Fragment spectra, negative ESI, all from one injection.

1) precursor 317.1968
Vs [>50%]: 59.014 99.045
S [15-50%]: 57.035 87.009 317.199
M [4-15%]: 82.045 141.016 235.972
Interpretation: The ion is C16H29O6-. Elutes at 14.2 min. Energy setting: 30.
Peak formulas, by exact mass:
  m/z 57.035 C3H5O-
  m/z 59.014 C2H3O2-
  m/z 87.009 C3H3O3-
  m/z 99.045 C5H7O2-
  m/z 317.199 C16H29O6- precursor

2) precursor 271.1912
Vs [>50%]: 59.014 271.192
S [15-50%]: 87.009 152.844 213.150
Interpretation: The ion is C15H27O4-. Elutes at 14.2 min. Energy setting: 30.
Peak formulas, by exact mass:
  m/z 59.014 C2H3O2-
  m/z 87.009 C3H3O3-
  m/z 213.150 C12H21O3- (loss of C3H6O)
  m/z 271.192 C15H27O4- precursor

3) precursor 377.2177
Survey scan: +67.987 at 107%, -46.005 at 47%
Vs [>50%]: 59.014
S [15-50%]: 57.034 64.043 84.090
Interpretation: The ion is C18H33O8-. Elutes at 14.2 min. Energy setting: 30.
Peak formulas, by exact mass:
  m/z 57.034 C3H5O-
  m/z 59.014 C2H3O2-

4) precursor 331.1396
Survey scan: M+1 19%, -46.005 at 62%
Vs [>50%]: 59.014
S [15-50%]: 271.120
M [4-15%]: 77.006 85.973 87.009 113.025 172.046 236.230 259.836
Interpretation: The ion is C15H23O8-. Elutes at 14.2 min. Energy setting: 30.
Peak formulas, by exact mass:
  m/z 59.014 C2H3O2-
  m/z 87.009 C3H3O3-
  m/z 113.025 C5H5O3-
  m/z 271.120 C13H19O6- (loss of C2H4O2)

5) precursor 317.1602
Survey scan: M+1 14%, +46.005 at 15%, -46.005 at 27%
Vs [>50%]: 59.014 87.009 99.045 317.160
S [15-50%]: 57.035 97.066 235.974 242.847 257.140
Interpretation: Ion formula probably C15H25O7-. Elutes at 14.2 min. Energy setting: 30.
Peak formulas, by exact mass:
  m/z 57.035 C3H5O-
  m/z 59.014 C2H3O2-
  m/z 87.009 C3H3O3-
  m/z 97.066 C6H9O-
  m/z 99.045 C5H7O2-
  m/z 257.140 C13H21O5- (loss of C2H4O2)
  m/z 317.160 C15H25O7- precursor

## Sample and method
Organism: Caenorhabditis elegans
Acquired on: Thermo Orbitrap ID-X Tribrid
Time: day 1 adult
Medium: NGM plates with OP50, 51 mM NaCl
Genotype: osm-8(dr170) mutant
Material: whole worms (day 1 adults)
Method: negative mode lipidomics, C18
Sample metadata: sample source: C.Elegans tissue
Data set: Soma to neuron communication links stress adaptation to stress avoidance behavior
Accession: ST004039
